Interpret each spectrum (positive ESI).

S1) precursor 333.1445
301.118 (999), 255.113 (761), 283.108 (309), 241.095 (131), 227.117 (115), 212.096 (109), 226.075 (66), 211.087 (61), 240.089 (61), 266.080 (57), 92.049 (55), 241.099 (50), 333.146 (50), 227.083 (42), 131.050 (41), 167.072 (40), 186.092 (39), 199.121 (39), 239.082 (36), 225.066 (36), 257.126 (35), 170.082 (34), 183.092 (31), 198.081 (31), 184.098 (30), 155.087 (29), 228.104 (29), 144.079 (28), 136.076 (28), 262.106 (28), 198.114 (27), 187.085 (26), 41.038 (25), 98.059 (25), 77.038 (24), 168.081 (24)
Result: Likely formula C17H20N2O5 ([M+H]+, ion C17H21N2O5+). Estimated probability 0.91.
Peaks: 333.146 C17H21N2O5+ (precursor) | 301.118 C16H17N2O4+ (CH4O lost) | 283.108 C16H15N2O3+ (CH6O2 lost) | 255.113 C15H15N2O2+ (C2H6O3 lost) | 241.095 C11H15NO5+• | 227.117 C14H15N2O+ (C3H6O4 lost) | 211.087 C13H11N2O+ (C4H10O4 lost) | 92.049 C6H6N+

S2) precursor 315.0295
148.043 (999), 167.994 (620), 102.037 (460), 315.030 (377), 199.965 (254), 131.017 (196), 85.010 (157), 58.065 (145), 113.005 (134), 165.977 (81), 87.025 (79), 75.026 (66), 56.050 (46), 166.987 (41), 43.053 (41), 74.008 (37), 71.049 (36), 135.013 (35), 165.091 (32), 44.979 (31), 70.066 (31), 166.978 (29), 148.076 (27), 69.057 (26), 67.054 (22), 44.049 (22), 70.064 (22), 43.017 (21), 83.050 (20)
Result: No annotation.

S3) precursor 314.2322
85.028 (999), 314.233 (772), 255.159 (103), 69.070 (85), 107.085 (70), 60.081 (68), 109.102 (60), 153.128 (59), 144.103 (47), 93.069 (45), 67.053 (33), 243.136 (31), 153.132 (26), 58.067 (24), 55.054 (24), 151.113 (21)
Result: Fragments are those of a acylcarnitine. Mass fits CAR 10:1, C17H31NO4, as [M+H]+. The chain is known only by its carbons and double bonds.
Peaks: 314.233 C17H32NO4+ (precursor) | 255.159 C14H23O4+ (C3H9N lost) | 153.128 C10H17O+ (C7H15NO3 lost) | 144.103 C7H14NO2+ (C10H18O2 lost) | 109.102 C8H13+ | 107.085 C8H11+ | 93.069 C7H9+ | 85.028 C4H5O2+ | 69.070 C5H9+ | 60.081 C3H10N+

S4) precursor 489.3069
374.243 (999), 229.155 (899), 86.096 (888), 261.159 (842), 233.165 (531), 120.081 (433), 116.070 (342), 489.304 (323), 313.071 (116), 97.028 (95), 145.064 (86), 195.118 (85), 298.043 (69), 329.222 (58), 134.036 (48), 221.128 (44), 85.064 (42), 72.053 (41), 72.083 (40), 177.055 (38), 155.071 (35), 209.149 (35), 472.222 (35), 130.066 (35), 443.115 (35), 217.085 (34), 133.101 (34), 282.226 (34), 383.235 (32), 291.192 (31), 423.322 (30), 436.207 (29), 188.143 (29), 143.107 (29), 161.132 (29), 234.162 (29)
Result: Likely formula C26H40N4O5 ([M+H]+, ion C26H41N4O5+). Estimated probability 0.96.
Peaks: 489.304 C26H41N4O5+ (precursor) | 374.243 C21H32N3O3+ (C5H9NO2 lost) | 329.222 C20H29N2O2+ (C6H12N2O3 lost) | 261.159 C15H21N2O2+ | 233.165 C14H21N2O+ | 229.155 C11H21N2O3+ | 221.128 C12H17N2O2+ | 195.118 C15H15+ | 145.064 C10H9O+ | 120.081 C8H10N+ | 116.070 C5H10NO2+ | 97.028 C5H5O2+ | 86.096 C5H12N+ | 85.064 C5H9O+

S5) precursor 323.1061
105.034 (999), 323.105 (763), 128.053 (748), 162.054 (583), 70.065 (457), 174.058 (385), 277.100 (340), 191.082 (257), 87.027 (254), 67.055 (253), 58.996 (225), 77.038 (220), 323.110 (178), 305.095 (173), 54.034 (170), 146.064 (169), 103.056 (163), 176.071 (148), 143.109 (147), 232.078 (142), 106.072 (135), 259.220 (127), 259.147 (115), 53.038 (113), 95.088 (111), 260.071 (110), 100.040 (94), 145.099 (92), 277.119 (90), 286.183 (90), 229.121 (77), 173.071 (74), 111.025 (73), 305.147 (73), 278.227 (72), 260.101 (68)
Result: The ion is C15H19N2O4S+. Estimated probability 0.98.
Peaks: 323.105 C15H19N2O4S+ (precursor) | 305.095 C15H17N2O3S+ (H2O lost) | 277.119 C14H17N2O4+ (CH2S lost) | 277.100 C14H17N2O2S+ (CH2O2 lost) | 232.078 C13H14NOS+ (C2H5NO3 lost) | 191.082 C10H11N2O2+ (C5H8O2S lost) | 176.071 C10H10NO2+ (C5H9NO2S lost) | 174.058 C7H12NO2S+ (C8H7NO2 lost) | 173.071 C10H9N2O+ (C5H10O3S lost) | 162.054 C9H8NO2+ (C6H11NO2S lost) | 146.064 C6H12NOS+ (C9H7NO3 lost) | 128.053 C6H10NS+ (C9H9NO4 lost) | 105.034 C7H5O+ | 100.040 C4H6NO2+ | 87.027 C4H7S+ | 77.038 C6H5+ | 70.065 C4H8N+ | 67.055 C5H7+ | 58.996 C2H3S+ | 54.034 C3H4N+ | 53.038 C4H5+

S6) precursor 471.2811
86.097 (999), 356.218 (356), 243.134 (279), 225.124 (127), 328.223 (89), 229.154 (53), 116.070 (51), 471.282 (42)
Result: Likely formula C22H38N4O7 ([M+H]+, ion C22H39N4O7+). Estimated probability 0.97.
Peaks: 471.282 C22H39N4O7+ (precursor) | 356.218 C17H30N3O5+ (C5H9NO2 lost) | 328.223 C16H30N3O4+ (C6H9NO3 lost) | 243.134 C11H19N2O4+ | 225.124 C11H17N2O3+ | 116.070 C5H10NO2+ | 86.097 C5H12N+

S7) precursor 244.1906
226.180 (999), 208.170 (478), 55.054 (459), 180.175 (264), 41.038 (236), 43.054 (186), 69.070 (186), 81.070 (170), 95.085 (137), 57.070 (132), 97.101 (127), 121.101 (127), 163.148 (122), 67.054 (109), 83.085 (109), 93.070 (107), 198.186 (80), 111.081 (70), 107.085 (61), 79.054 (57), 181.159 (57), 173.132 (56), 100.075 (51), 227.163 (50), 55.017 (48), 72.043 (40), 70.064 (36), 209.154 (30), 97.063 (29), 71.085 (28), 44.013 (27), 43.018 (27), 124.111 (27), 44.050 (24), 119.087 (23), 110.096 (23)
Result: Likely formula C13H25NO3 ([M+H]+, ion C13H26NO3+). Estimated probability 0.95.
Peaks: 227.163 C13H23O3+ (NH3 lost) | 226.180 C13H24NO2+ (H2O lost) | 208.170 C13H22NO+ (2 H2O lost) | 198.186 C12H24NO+ (CH2O2 lost) | 181.159 C12H21O+ (CH5NO2 lost) | 180.175 C12H22N+ (CH2O2 + H2O lost) | 173.132 C13H17+ (H9NO3 lost) | 163.148 C12H19+ (CH7NO3 lost) | 121.101 C9H13+ (C4H13NO3 lost) | 111.081 C7H11O+ (C6H15NO2 lost) | 107.085 C8H11+ (C5H15NO3 lost) | 100.075 C5H10NO+ (C8H16O2 lost) | 97.101 C7H13+ (C6H13NO3 lost) | 95.085 C7H11+ (C6H15NO3 lost) | 93.070 C7H9+ (C6H17NO3 lost) | 83.085 C6H11+ (C7H15NO3 lost) | 81.070 C6H9+ (C7H17NO3 lost) | 79.054 C6H7+ (C7H19NO3 lost) | 69.070 C5H9+ (C8H17NO3 lost) | 67.054 C5H7+ (C8H19NO3 lost) | 57.070 C4H9+ (C9H17NO3 lost) | 55.054 C4H7+ (C9H19NO3 lost) | 55.017 C3H3O+ (C10H23NO2 lost) | 43.054 C3H7+ | 41.038 C3H5+
Possible structures for C13H25NO3 [M+H]+ (probability): 13-amino-13-oxotridecanoic acid, NC(=O)CCCCCCCCCCCC(=O)O (in silico), p=21% | something else, p=79%

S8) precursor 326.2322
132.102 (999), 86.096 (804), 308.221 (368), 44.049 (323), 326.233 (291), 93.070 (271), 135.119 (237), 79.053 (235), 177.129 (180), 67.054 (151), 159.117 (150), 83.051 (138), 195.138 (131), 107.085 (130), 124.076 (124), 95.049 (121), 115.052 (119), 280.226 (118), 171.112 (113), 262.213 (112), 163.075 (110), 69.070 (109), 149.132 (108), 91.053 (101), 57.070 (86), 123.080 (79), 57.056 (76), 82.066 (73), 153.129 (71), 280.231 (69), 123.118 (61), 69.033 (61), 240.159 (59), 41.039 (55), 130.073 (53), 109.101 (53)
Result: The ion is C18H32NO4+. Estimated probability 1.00.
Peaks: 326.233 C18H32NO4+ (precursor) | 308.221 C18H30NO3+ (H2O lost) | 280.226 C17H30NO2+ (CH2O2 lost) | 240.159 C13H22NO3+ (C5H10O lost) | 195.138 C12H19O2+ (C6H13NO2 lost) | 163.075 C10H11O2+ (C8H21NO2 lost) | 159.117 C12H15+ (C6H17NO4 lost) | 149.132 C11H17+ (C7H15NO4 lost) | 132.102 C6H14NO2+ (C12H18O2 lost) | 124.076 C7H10NO+ | 123.118 C9H15+ | 123.080 C8H11O+ | 109.101 C8H13+ | 107.085 C8H11+ | 95.049 C6H7O+ | 93.070 C7H9+ | 86.096 C5H12N+ | 82.066 C5H8N+ | 79.053 C6H7+ | 69.070 C5H9+ | 69.033 C4H5O+ | 67.054 C5H7+ | 57.070 C4H9+ | 44.049 C2H6N+ | 41.039 C3H5+
Possible structures for C18H31NO4 [M+H]+ (probability): N-<9,10-dihydrojasmonoyl>-(S)-isoleucine, CCCCCC1C(=O)CCC1CC(=O)NC(C(=O)O)C(C)CC, p=21% | something else, p=79%

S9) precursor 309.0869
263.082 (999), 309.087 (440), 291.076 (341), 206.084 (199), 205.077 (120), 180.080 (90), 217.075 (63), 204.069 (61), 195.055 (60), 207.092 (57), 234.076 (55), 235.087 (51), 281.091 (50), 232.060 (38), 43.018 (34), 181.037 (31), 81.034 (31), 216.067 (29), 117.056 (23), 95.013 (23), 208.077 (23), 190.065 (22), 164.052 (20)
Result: Likely formula C17H12N2O4 ([M+H]+, ion C17H13N2O4+). Estimated probability 0.95.
Peaks: 309.087 C17H13N2O4+ (precursor) | 291.076 C17H11N2O3+ (H2O lost) | 263.082 C16H11N2O2+ (CH2O2 lost) | 235.087 C15H11N2O+ (C2H2O3 lost) | 217.075 C15H9N2+ (C2H4O4 lost) | 207.092 C14H11N2+ (C3H2O4 lost) | 206.084 C14H10N2+• | 205.077 C14H9N2+ (C3H4O4 lost) | 195.055 C12H7N2O+ (C5H6O3 lost) | 180.080 C13H10N+ (C4H3NO4 lost)
Possible structures for C17H12N2O4 [M+H]+ (probability): Flazin, O=C(O)c1cc2c([nH]c3ccccc32)c(-c2ccc(CO)o2)n1, p=52% | O=C1c2ncccc2-c2[nH]c(=O)c3cc(CO)c(CO)cc3c21, p=3% | something else, p=45%

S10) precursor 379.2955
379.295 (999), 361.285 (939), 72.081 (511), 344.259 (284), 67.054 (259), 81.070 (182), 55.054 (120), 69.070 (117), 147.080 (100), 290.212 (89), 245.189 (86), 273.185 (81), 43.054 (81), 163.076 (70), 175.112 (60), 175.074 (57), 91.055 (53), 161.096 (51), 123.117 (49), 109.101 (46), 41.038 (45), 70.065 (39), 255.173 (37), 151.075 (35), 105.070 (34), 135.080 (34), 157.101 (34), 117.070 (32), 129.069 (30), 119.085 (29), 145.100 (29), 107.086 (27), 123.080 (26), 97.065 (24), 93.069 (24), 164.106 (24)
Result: Likely formula C22H38N2O3 ([M+H]+, ion C22H39N2O3+). Estimated probability 0.73.
Peaks: 379.295 C22H39N2O3+ (precursor) | 361.285 C22H37N2O2+ (H2O lost) | 344.259 C22H34NO2+ (H2O + NH3 lost) | 290.212 C18H28NO2+ (C4H11NO lost) | 245.189 C17H25O+ (C5H14N2O2 lost) | 175.112 C12H15O+ | 175.074 C11H11O2+ | 163.076 C10H11O2+ | 161.096 C11H13O+ | 147.080 C10H11O+ | 123.117 C9H15+ | 109.101 C8H13+ | 91.055 C7H7+ | 81.070 C6H9+ | 72.081 C4H10N+ | 70.065 C4H8N+ | 69.070 C5H9+ | 67.054 C5H7+ | 55.054 C4H7+ | 43.054 C3H7+ | 41.038 C3H5+

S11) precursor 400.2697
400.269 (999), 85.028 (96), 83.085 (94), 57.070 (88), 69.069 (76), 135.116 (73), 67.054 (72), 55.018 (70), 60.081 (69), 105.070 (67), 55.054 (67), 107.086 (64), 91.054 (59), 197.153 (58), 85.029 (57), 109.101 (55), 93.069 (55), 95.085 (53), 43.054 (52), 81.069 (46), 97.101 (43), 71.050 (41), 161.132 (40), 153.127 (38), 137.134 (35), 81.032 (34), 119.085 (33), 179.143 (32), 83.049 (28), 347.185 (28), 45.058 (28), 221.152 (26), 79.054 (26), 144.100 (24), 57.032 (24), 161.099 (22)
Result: [M+H]+ of CAR 14:2;O2, C21H37NO6 (rule-based lipid annotation).
Peaks: 400.269 C21H38NO6+ (precursor) | 197.153 C12H21O2+ | 179.143 C12H19O+ | 161.132 C12H17+ | 153.127 C10H17O+ | 135.116 C10H15+ | 119.085 C9H11+ | 109.101 C8H13+ | 107.086 C8H11+ | 105.070 C8H9+ | 97.101 C7H13+ | 95.085 C7H11+ | 91.054 C7H7+ | 85.029 C4H5O2+ | 85.028 C4H5O2+ | 83.085 C6H11+ | 83.049 C5H7O+ | 81.069 C6H9+ | 79.054 C6H7+ | 71.050 C4H7O+ | 69.069 C5H9+ | 67.054 C5H7+ | 60.081 C3H10N+ | 57.070 C4H9+ | 55.054 C4H7+ | 55.018 C3H3O+ | 43.054 C3H7+

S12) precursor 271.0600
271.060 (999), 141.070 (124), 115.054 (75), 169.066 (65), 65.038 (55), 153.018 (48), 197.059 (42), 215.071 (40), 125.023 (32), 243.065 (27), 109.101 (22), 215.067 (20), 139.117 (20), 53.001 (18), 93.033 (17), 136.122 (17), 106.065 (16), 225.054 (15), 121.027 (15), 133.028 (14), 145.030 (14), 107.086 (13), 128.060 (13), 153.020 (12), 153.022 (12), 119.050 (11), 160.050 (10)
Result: The ion is C15H11O5+. Estimated probability 1.00.
Peaks: 271.060 C15H11O5+ (precursor) | 243.065 C14H11O4+ (CO lost) | 225.054 C14H9O3+ (CH2O2 lost) | 215.071 C13H11O3+ (C2O2 lost) | 197.059 C13H9O2+ (C2H2O3 lost) | 169.066 C12H9O+ (C3H2O4 lost) | 153.018 C7H5O4+ (C8H6O lost) | 141.070 C11H9+ (C4H2O5 lost) | 133.028 C8H5O2+ (C7H6O3 lost) | 125.023 C6H5O3+ (C9H6O2 lost) | 115.054 C9H7+ (C6H4O5 lost) | 93.033 C6H5O+ (C9H6O4 lost) | 65.038 C5H5+ | 53.001 C3HO+

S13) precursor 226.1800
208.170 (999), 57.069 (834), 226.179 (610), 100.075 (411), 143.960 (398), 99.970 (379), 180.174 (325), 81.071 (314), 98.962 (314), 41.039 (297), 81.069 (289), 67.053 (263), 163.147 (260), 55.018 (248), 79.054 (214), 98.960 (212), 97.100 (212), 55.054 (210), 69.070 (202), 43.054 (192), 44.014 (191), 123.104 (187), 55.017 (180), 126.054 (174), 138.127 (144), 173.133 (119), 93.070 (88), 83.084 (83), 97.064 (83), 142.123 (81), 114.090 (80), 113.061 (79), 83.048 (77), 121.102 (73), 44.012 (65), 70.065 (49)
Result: The ion is C13H24NO2+. Estimated probability 0.96.
Peaks: 226.179 C13H24NO2+ (precursor) | 208.170 C13H22NO+ (H2O lost) | 180.174 C12H22N+ (CH2O2 lost) | 173.133 C13H17+ (2 H2O + NH3 lost) | 163.147 C12H19+ (CH5NO2 lost) | 121.102 C9H13+ (C4H11NO2 lost) | 97.064 C6H9O+ (C7H15NO lost) | 93.070 C7H9+ (C6H15NO2 lost) | 83.048 C5H7O+ (C8H17NO lost) | 79.054 C6H7+ (C7H17NO2 lost) | 69.070 C5H9+ (C8H15NO2 lost) | 67.053 C5H7+ (C8H17NO2 lost) | 57.069 C4H9+ (C9H15NO2 lost) | 55.054 C4H7+ (C9H17NO2 lost) | 55.018 C3H3O+ (C10H21NO lost) | 43.054 C3H7+ (C10H17NO2 lost) | 41.039 C3H5+ (C10H19NO2 lost)

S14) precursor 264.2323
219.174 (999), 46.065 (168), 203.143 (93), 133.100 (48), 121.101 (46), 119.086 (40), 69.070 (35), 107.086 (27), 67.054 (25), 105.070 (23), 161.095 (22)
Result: Likely formula C17H29NO ([M+H]+, ion C17H30NO+). Estimated probability 0.92.
Peaks: 219.174 C15H23O+ (C2H7N lost) | 133.100 C10H13+ (C7H17NO lost) | 121.101 C9H13+ (C8H17NO lost) | 46.065 C2H8N+
Possible structures for C17H29NO [M+H]+ (probability): CN(C)Cc1cc(C(C)(C)C)c(O)c(C(C)(C)C)c1, p=22% | 2,6-ditert-butyl-4-(ethylaminomethyl)phenol, CCNCc1cc(C(C)(C)C)c(O)c(C(C)(C)C)c1, p=11% | something else, p=67%

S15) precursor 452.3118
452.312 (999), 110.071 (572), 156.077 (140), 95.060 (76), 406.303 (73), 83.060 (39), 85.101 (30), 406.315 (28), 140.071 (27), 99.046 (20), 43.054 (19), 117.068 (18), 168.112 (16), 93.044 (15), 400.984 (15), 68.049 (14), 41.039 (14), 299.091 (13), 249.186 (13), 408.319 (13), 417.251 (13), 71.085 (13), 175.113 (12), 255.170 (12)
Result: Likely formula C24H41N3O5 ([M+H]+, ion C24H42N3O5+). Likely class: Carboxylic acids and derivatives. Estimated probability 0.89.
Peaks: 452.312 C24H42N3O5+ (precursor) | 156.077 C6H10N3O2+ | 140.071 C7H10NO2+ | 110.071 C5H8N3+ | 95.060 C5H7N2+ | 85.101 C6H13+ | 83.060 C4H7N2+
Possible structures for C24H41N3O5 [M+H]+ (probability): O=C(O)CCCCCCCCCCCCCCCCC(=O)NC(Cc1cnc[nH]1)C(=O)O (in silico), p=9% | O=C(CCCCCCCC1OC1CCCCCCCCO)NC(Cc1cnc[nH]1)C(=O)O (in silico), p=5% | something else, p=86%

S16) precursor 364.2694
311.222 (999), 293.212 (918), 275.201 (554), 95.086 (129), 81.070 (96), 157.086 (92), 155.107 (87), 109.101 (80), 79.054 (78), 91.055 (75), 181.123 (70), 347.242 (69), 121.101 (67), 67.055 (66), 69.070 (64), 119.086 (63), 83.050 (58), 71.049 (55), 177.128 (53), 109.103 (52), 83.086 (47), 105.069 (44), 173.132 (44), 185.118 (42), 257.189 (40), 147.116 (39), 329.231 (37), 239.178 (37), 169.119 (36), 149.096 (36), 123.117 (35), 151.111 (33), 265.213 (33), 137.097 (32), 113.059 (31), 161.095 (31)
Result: Likely formula C18H34O6 ([M+NH4]+, ion C18H38NO6+). Likely class: Fatty Acyls. Estimated probability 0.95.
Peaks: 347.242 C18H35O6+ (NH3 lost) | 311.222 C18H31O4+ (2 H2O + NH3 lost) | 293.212 C18H29O3+ (H9NO3 lost) | 275.201 C18H27O2+ (H11NO4 lost) | 181.123 C11H17O2+ (C7H21NO4 lost) | 177.128 C12H17O+ (C6H21NO5 lost) | 173.132 C13H17+ (C5H21NO6 lost) | 157.086 C8H13O3+ | 155.107 C9H15O2+ | 121.101 C9H13+ | 119.086 C9H11+ | 109.101 C8H13+ | 95.086 C7H11+ | 91.055 C7H7+ | 83.086 C6H11+ | 83.050 C5H7O+ | 81.070 C6H9+ | 79.054 C6H7+ | 71.049 C4H7O+ | 69.070 C5H9+ | 67.055 C5H7+
Possible structures for C18H34O6 [M+NH4]+ (probability): Phloionic acid, O=C(O)CCCCCCCC(O)C(O)CCCCCCCC(=O)O, p=46% | something else, p=54%

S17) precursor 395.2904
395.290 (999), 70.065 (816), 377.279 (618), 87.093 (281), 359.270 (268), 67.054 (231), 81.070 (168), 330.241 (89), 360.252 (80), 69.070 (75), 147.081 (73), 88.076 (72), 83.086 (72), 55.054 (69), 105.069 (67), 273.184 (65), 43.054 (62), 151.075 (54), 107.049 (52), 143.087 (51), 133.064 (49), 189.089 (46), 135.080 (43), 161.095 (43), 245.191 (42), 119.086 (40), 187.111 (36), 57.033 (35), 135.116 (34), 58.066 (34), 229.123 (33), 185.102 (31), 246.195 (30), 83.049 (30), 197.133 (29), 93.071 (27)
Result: The ion is C22H39N2O4+. Estimated probability 0.97.
Peaks: 395.290 C22H39N2O4+ (precursor) | 377.279 C22H37N2O3+ (H2O lost) | 359.270 C22H35N2O2+ (2 H2O lost) | 245.191 C17H25O+ (C5H14N2O3 lost) | 187.111 C13H15O+ | 161.095 C11H13O+ | 151.075 C9H11O2+ | 147.081 C10H11O+ | 135.116 C10H15+ | 135.080 C9H11O+ | 133.064 C9H9O+ | 119.086 C9H11+ | 107.049 C7H7O+ | 105.069 C8H9+ | 88.076 C4H10NO+ | 87.093 C4H11N2+ | 83.086 C6H11+ | 81.070 C6H9+ | 70.065 C4H8N+ | 69.070 C5H9+ | 67.054 C5H7+ | 57.033 C3H5O+ | 55.054 C4H7+ | 43.054 C3H7+

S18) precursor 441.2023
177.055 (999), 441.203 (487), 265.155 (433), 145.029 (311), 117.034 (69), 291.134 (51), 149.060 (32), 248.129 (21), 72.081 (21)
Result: [M+H]+ of Diferuloyl putrescine (C24H28N2O6); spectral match. COc1cc(C=CC(=O)NCCCCNC(=O)C=Cc2ccc(O)c(OC)c2)ccc1O A positional isomer or stereoisomer could give the same spectrum.
Peaks: 441.203 C24H29N2O6+ (precursor) | 291.134 C15H19N2O4+ from *C(=O)NCCCCNC(=O)C=Cc1ccc(O)c(OC)c1 | 265.155 C14H21N2O3+ from *NCCCCNC(=O)C=Cc1ccc(O)c(OC)c1 | 248.129 C14H18NO3+ from *CCCCNC(=O)C=Cc1ccc(O)c(OC)c1 | 177.055 C10H9O3+ feruloyl acylium | 149.060 C9H9O2+ from *C=Cc1ccc(O)c(OC)c1 | 145.029 C9H5O2+ | 117.034 C8H5O+
